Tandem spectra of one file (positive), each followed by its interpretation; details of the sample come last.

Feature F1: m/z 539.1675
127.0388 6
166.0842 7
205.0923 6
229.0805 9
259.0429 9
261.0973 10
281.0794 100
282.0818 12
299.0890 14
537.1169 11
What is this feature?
Main product ions: 299.0890 C15H16NaO5+, 281.0794 C17H13O4+. The ion is C30H28NaO8+. Estimated probability 0.99. Retention time: 0.7 min.

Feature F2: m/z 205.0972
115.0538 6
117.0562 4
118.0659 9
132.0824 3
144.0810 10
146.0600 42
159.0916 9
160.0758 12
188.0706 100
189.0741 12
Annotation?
Assigned ions: 188.0706 C11H10NO2+, 160.0758 C10H10NO+, 159.0916 C10H11N2+, 146.0600 C9H8NO+, 144.0810 C10H10N+. Formula C11H12N2O2, ion [M+H]+. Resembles Tryptophan (NC(Cc1c[nH]c2ccccc12)C(=O)O) but not peak for peak; possibly an isomer. The spectrum does not separate it from O=C(O)CNCc1c[nH]c2ccccc12. Compound class: Indoles and derivatives. Retention time: 1.0 min.

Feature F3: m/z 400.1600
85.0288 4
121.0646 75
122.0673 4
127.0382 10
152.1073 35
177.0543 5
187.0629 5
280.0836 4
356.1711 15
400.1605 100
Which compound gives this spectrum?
Main product ions: 152.1073 C9H14NO+, 127.0382 C6H7O3+, 121.0646 C8H9O+. C18H26NO9+; most likely C18H25NO9 as [M+H]+. No structure assigned. Likely class: Organooxygen compounds. Estimated probability 0.96. Retention time: 1.2 min.
Candidates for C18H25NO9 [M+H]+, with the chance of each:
- CNCCc1ccc(OC2OC(COC(=O)CC(=O)O)C(O)C(O)C2O)cc1 (in silico), p=0.22
- not listed, p=0.78

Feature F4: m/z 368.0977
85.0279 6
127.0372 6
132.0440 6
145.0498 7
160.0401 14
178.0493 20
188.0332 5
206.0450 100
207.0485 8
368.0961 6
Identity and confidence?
Fragments: 206.0450 C10H8NO4+, 188.0332 C10H6NO3+, 178.0493 C9H8NO3+, 145.0498 C6H9O4+, 132.0440 C8H6NO+, 85.0279 C4H5O2+. C16H18NO9+; most likely C16H17NO9 as [M+H]+. No structure assigned. Estimated probability 0.98. Retention time: 1.2 min.
Candidates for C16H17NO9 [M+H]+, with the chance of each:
- Xanthurenate-8-O-glucoside, O=C(O)c1cc(O)c2cccc(OC3OC(CO)C(O)C(O)C3O)c2n1, p=0.16
- not listed, p=0.84

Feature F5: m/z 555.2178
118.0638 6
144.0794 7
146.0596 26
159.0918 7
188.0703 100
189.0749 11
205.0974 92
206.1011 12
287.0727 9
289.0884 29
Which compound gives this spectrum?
Unassigned. Retention time: 1.3 min.

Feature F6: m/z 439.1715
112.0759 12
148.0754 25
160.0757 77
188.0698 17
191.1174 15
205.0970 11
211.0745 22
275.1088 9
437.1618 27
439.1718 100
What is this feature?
Fragment formulas: 160.0757 C10H10NO+, 148.0754 C9H10NO+. C20H27N2O9+; most likely C20H26N2O9 as [M+H]+. No structure assigned. Estimated probability 0.92. Retention time: 1.3 min.
Candidates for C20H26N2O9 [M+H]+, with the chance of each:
- CNCCc1c[nH]c2ccc(OC3OC(COC(=O)CC(=O)O)C(O)C(O)C3O)cc12 (in silico), p=0.18
- not listed, p=0.82

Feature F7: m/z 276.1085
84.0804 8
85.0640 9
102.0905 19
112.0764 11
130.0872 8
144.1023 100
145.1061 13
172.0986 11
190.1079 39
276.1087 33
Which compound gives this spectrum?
Fragments: 190.1079 C8H16NO4+, 144.1023 C7H14NO2+, 112.0764 C6H10NO+, 102.0905 C5H12NO+, 85.0640 C5H9O+, 84.0804 C5H10N+. C11H18NO7+; most likely C11H17NO7 as [M+H]+. No structure assigned. Likely class: Carboxylic acids and derivatives. Estimated probability 0.97. Retention time: 1.3 min.

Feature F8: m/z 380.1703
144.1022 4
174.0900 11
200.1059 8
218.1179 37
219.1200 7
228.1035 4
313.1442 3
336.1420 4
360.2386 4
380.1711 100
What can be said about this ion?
Fragment formulas: 218.1179 C13H16NO2+, 200.1059 C13H14NO+, 174.0900 C11H12NO+, 144.1022 C7H14NO2+. C19H26NO7+; most likely C19H25NO7 as [M+H]+. No structure assigned. Estimated probability 0.93. Retention time: 1.5 min.

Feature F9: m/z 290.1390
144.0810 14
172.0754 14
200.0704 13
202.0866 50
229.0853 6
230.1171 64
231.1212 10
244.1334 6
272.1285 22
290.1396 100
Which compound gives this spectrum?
Fragment formulas: 272.1285 C16H18NO3+, 230.1171 C14H16NO2+, 202.0866 C12H12NO2+, 200.0704 C12H10NO2+, 172.0754 C11H10NO+, 144.0810 C10H10N+. C16H20NO4+; most likely C16H19NO4 as [M+H]+. No structure assigned. Likely class: Quinolines and derivatives. Estimated probability 0.97. Retention time: 1.6 min.

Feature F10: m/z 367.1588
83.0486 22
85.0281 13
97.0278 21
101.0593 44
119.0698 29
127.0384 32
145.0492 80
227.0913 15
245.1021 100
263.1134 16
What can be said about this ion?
Fragment formulas: 245.1021 C11H17O6+, 145.0492 C6H9O4+, 127.0384 C6H7O3+, 101.0593 C5H9O2+. C15H27O10+; most likely C15H26O10 as [M+H]+. No structure assigned. Likely class: Saccharolipids. Estimated probability 0.97. Retention time: 1.7 min.

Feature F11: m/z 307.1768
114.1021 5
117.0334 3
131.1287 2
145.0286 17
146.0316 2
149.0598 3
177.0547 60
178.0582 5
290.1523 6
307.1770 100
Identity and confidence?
Main product ions: 177.0547 C10H9O3+, 149.0598 C9H9O2+, 145.0286 C9H5O2+, 131.1287 C5H15N4+, 117.0334 C8H5O+, 114.1021 C5H12N3+. C15H22N4O3, seen as [M+H]+. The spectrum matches Feruloyl agmatine, COc1cc(C=CC(=O)NCCCCN=C(N)N)ccc1O (MSI level 2). Belongs to Phenylpropanoids and polyketides / Cinnamic acids and derivatives. Retention time: 1.7 min.

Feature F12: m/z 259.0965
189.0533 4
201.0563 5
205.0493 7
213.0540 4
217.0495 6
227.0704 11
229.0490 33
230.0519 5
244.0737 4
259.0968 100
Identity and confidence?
C15H15O4+; most likely C15H14O4 as [M+H]+. No structure assigned. Likely class: Coumarins and derivatives. Estimated probability 0.90. Retention time: 1.7 min.
Candidates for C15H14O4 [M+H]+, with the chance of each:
- Xanthoxyletin, COc1c2c(cc3oc(=O)ccc13)OC(C)(C)C=C2, p=0.24
- 5-Methoxyseselin, COc1cc2c(c3oc(=O)ccc13)C=CC(C)(C)O2, p=0.07
- not listed, p=0.69

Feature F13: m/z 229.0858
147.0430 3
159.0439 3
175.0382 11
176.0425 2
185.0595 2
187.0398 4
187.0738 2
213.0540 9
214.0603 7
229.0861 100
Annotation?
Assigned ions: 213.0540 C13H9O3+, 175.0382 C10H7O3+, 147.0430 C9H7O2+. The ion is C14H13O3+. Possibly formed in the source. Estimated probability 1.00. Retention time: 2.1 min.

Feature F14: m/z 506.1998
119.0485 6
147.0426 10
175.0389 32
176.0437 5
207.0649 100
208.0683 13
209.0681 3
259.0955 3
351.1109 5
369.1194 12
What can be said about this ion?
Peaks explained: 207.0649 C11H11O4+, 175.0389 C10H7O3+, 119.0485 C8H7O+. C25H32NO10+; most likely C25H31NO10 as [M+H]+. No structure assigned. Estimated probability 0.96. Retention time: 2.2 min.
Candidates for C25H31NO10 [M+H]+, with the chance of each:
- COc1cc(C=CC(=O)OCC2OC(Oc3ccc(CCN)cc3)C(O)C(O)C2O)cc(OC)c1O (in silico), p=0.19
- not listed, p=0.81

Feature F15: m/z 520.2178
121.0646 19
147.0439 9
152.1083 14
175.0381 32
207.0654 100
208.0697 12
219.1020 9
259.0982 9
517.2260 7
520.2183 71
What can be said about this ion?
Main product ions: 207.0654 C11H11O4+, 175.0381 C10H7O3+. The ion is C26H34NO10+. Likely class: Cinnamic acids and derivatives. Estimated probability 0.99. Retention time: 2.2 min.

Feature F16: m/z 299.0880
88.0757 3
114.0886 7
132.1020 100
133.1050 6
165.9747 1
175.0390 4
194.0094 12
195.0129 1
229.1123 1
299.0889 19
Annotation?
Fragments: 194.0094 C9H8NS2+, 132.1020 C6H14NO2+. C13H19N2O2S2+; most likely C13H18N2O2S2 as [M+H]+. No structure assigned. Likely class: Benzothiazoles. Estimated probability 0.99. Retention time: 2.3 min.
Candidates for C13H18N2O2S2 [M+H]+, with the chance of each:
- OCCN(CCO)CCSc1nc2ccccc2s1 (in silico), p=0.21
- not listed, p=0.79

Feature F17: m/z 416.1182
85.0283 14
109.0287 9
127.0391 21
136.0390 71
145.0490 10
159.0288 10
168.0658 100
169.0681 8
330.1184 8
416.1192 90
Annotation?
Assigned ions: 168.0658 C8H10NO3+, 136.0390 C7H6NO2+. C17H22NO11+; most likely C17H21NO11 as [M+H]+. No structure assigned. Estimated probability 0.99. Retention time: 2.6 min.

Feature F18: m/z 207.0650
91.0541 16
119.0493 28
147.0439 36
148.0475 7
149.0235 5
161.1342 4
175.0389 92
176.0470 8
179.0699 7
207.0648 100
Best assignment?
Fragments: 179.0699 C10H11O3+, 175.0389 C10H7O3+, 149.0235 C8H5O3+, 147.0439 C9H7O2+, 119.0493 C8H7O+, 91.0541 C7H7+. The ion is C11H11O4+. Likely class: Cinnamic acids and derivatives. Estimated probability 1.00. Retention time: 2.7 min.

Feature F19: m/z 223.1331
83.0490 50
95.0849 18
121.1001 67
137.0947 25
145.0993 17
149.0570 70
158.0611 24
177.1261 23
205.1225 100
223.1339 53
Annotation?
Fragments: 205.1225 C13H17O2+, 121.1001 C9H13+, 83.0490 C5H7O+. The ion is C13H19O3+. Estimated probability 0.99. Retention time: 2.9 min.
Candidates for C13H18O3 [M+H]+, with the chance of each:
- CC1=CCC(C2(C)OC(=O)C=C(C)O2)CC1, p=0.14
- Harzianolide, CC=CC=CCC1=C(CC(C)O)C(=O)OC1, p=0.06
- CC1=CC=C2OC(C)(O1)C(=O)CCC2(C)C, p=0.03
- not listed, p=0.77

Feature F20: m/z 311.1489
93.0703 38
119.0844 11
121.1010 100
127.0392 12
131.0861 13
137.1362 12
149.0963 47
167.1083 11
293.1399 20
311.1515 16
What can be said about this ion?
Fragments: 149.0963 C10H13O+, 121.1010 C9H13+. The ion is C16H23O6+. Estimated probability 1.00. Retention time: 3.1 min.

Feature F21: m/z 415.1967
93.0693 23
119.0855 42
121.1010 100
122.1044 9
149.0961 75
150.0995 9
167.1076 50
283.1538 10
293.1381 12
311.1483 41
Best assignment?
Assigned ions: 311.1483 C16H23O6+, 149.0961 C10H13O+, 121.1010 C9H13+, 119.0855 C9H11+. The ion is C20H31O9+. Estimated probability 0.99. Retention time: 3.1 min.

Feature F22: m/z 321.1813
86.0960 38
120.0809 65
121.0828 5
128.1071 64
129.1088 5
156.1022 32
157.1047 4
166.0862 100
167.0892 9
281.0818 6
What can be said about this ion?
Fragment formulas: 166.0862 C9H12NO2+, 128.1071 C7H14NO+, 120.0809 C8H10N+. C17H25N2O4+; most likely C17H24N2O4 as [M+H]+. No structure assigned. Likely class: Carboxylic acids and derivatives. Estimated probability 0.99. Retention time: 3.4 min.
Candidates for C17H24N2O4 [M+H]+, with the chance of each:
- CC(=O)NC(CC(C)C)C(=O)NC(Cc1ccccc1)C(=O)O, p=0.20
- CCC(C)C(NC(C)=O)C(=O)NC(Cc1ccccc1)C(=O)O (in silico), p=0.16
- not listed, p=0.64

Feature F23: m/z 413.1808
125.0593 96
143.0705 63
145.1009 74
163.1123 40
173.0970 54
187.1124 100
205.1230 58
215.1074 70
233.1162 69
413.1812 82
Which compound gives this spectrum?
Main product ions: 187.1124 C13H15O+, 125.0593 C7H9O2+. The ion is C20H29O9+. Estimated probability 1.00. Retention time: 3.5 min.

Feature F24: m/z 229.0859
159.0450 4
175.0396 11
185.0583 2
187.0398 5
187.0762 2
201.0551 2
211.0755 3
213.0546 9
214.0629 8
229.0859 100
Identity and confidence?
The ion is C14H13O3+. Another ion of the same compound would help confirm this. Estimated probability 0.98. Retention time: 3.7 min.

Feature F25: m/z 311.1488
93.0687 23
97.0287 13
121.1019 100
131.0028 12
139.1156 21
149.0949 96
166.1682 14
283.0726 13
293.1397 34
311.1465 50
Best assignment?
Assigned ions: 149.0949 C10H13O+, 121.1019 C9H13+, 97.0287 C5H5O2+. The ion is C16H23O6+. Estimated probability 0.90. Retention time: 3.8 min.

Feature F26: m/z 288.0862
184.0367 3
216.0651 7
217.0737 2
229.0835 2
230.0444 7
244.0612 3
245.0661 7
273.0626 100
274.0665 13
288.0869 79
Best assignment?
Main product ions: 230.0444 C12H8NO4+, 216.0651 C12H10NO3+. C15H14NO5+; most likely C15H13NO5 as [M+H]+. No structure assigned. Estimated probability 1.00. Retention time: 4.2 min.

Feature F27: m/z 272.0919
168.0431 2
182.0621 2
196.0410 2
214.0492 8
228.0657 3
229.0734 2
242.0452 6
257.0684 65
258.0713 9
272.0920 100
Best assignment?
Main product ions: 242.0452 C13H8NO4+, 228.0657 C13H10NO3+, 214.0492 C12H8NO3+. C15H14NO4+; most likely C15H13NO4 as [M+H]+. No structure assigned. Estimated probability 0.99. Retention time: 4.3 min.

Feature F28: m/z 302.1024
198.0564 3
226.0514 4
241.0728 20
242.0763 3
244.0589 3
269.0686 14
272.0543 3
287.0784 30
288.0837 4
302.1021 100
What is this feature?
C16H16NO5+; most likely C16H15NO5 as [M+H]+. No structure assigned. Likely class: Quinolines and derivatives. Estimated probability 0.99. Retention time: 4.4 min.
Candidates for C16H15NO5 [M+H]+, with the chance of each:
- Citpressine I, COc1cc(O)c2c(=O)c3ccc(O)c(OC)c3n(C)c2c1, p=0.15
- grandisine I, COc1cc(O)c2c(=O)c3ccc(OC)c(O)c3n(C)c2c1, p=0.05
- not listed, p=0.80

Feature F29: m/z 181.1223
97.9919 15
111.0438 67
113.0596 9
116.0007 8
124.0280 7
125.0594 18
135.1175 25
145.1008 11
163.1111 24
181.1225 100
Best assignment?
Peaks explained: 135.1175 C10H15+, 111.0438 C6H7O2+. The ion is C11H17O2+. Estimated probability 1.00. Retention time: 4.5 min.
Candidates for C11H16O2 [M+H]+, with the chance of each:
- 2,2,3-trimethyl-3,5,6,7-tetrahydro-1-benzofuran-4-one, CC1C2=C(CCCC2=O)OC1(C)C, p=0.15
- Dihydroactinidiolide, CC1(C)CCCC2(C)OC(=O)C=C12, p=0.09
- 4a-methyl-3-methylidene-4,5,6,7,8,8a-hexahydrochromen-2-one, C=C1CC2(C)CCCCC2OC1=O, p=0.05
- not listed, p=0.71

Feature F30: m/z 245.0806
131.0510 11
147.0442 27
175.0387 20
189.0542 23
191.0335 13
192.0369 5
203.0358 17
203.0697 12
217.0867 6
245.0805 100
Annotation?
Fragment formulas: 191.0335 C10H7O4+, 189.0542 C11H9O3+, 175.0387 C10H7O3+, 147.0442 C9H7O2+. The ion is C14H13O4+. Likely class: Coumarins and derivatives. Possibly formed in the source. Estimated probability 1.00. Retention time: 4.6 min.

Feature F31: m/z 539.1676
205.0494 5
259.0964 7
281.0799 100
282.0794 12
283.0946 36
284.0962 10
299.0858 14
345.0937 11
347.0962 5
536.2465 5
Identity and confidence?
Assigned ions: 345.0937 C16H18NaO7+, 281.0799 C17H13O4+, 259.0964 C15H15O4+, 205.0494 C11H9O4+. The ion is C30H28NaO8+. Estimated probability 0.94. Retention time: 5.1 min.

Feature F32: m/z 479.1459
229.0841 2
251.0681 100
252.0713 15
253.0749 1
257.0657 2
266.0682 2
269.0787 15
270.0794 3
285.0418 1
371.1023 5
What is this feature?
Main product ions: 371.1023 C25H16NaO2+, 269.0787 C14H14NaO4+, 251.0681 C14H12NaO3+. The ion is C28H24NaO6+. Likely class: Coumarins and derivatives. Estimated probability 0.99. Retention time: 5.4 min.

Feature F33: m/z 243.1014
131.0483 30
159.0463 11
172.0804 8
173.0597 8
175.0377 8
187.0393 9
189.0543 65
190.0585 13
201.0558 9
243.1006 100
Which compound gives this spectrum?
Peaks explained: 189.0543 C11H9O3+, 187.0393 C11H7O3+, 131.0483 C9H7O+. The ion is C15H15O3+. Likely class: Coumarins and derivatives. Estimated probability 0.99. Retention time: 5.5 min.
Candidates, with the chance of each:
- Auraptenol, C=C(C)C(O)Cc1c(OC)ccc2ccc(=O)oc12 as [M+H-H2O]+, p=0.07
- Meranzin, COc1ccc2ccc(=O)oc2c1CC(O)C(C)(C)O as [M+H-2H2O]+, p=0.05
- not listed, p=0.88

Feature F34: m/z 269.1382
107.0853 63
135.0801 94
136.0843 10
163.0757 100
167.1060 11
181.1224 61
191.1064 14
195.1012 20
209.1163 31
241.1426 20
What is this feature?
Assigned ions: 163.0757 C10H11O2+, 135.0801 C9H11O+. The ion is C14H21O5+. Estimated probability 1.00. Retention time: 5.5 min.

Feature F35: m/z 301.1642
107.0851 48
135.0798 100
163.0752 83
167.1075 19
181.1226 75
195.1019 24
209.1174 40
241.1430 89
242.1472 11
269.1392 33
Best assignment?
Fragments: 241.1430 C13H21O4+, 181.1226 C11H17O2+, 163.0752 C10H11O2+, 135.0798 C9H11O+. C15H25O6+; most likely C15H24O6 as [M+H]+. No structure assigned. Estimated probability 0.97. Retention time: 5.5 min.

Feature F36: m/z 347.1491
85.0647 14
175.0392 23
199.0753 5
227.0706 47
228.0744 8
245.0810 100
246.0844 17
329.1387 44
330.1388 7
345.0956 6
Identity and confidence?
Fragment formulas: 329.1387 C19H21O5+, 245.0810 C14H13O4+, 227.0706 C14H11O3+, 175.0392 C10H7O3+. C19H23O6+; most likely C19H22O6 as [M+H]+. No structure assigned. Likely class: Coumarins and derivatives. Estimated probability 1.00. Retention time: 5.9 min.
Candidates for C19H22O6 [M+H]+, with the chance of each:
- CC(C)CC(=O)OC1C(O)c2c(ccc3ccc(=O)oc23)OC1(C)C, p=0.47
- CCC(C)C(=O)OC1C(O)c2c(ccc3ccc(=O)oc23)OC1(C)C, p=0.08
- CC(C)CC(=O)OC1c2c(ccc3ccc(=O)oc23)OC(C)(C)C1O, p=0.03
- not listed, p=0.42

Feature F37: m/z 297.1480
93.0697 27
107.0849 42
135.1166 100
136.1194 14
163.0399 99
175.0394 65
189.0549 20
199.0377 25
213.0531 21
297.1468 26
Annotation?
Main product ions: 199.0377 C12H7O3+, 189.0549 C11H9O3+, 175.0394 C10H7O3+, 135.1166 C10H15+, 107.0849 C8H11+, 93.0697 C7H9+. The ion is C19H21O3+. Likely class: Prenol lipids. Estimated probability 1.00. Retention time: 6.1 min.

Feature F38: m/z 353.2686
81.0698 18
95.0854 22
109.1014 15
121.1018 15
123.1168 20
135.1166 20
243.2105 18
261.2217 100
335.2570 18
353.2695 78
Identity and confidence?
The ion is C21H37O4+. Likely class: Fatty Acyls. Estimated probability 1.00. Retention time: 6.2 min.

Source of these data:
Organism or sample type: Citrus sinensis
MS platform: maXis 4G
Preparation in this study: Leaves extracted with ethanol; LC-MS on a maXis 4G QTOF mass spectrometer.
Sample metadata: extract: ethanol; method: maXis 4G LC-MS; material: leaf
Data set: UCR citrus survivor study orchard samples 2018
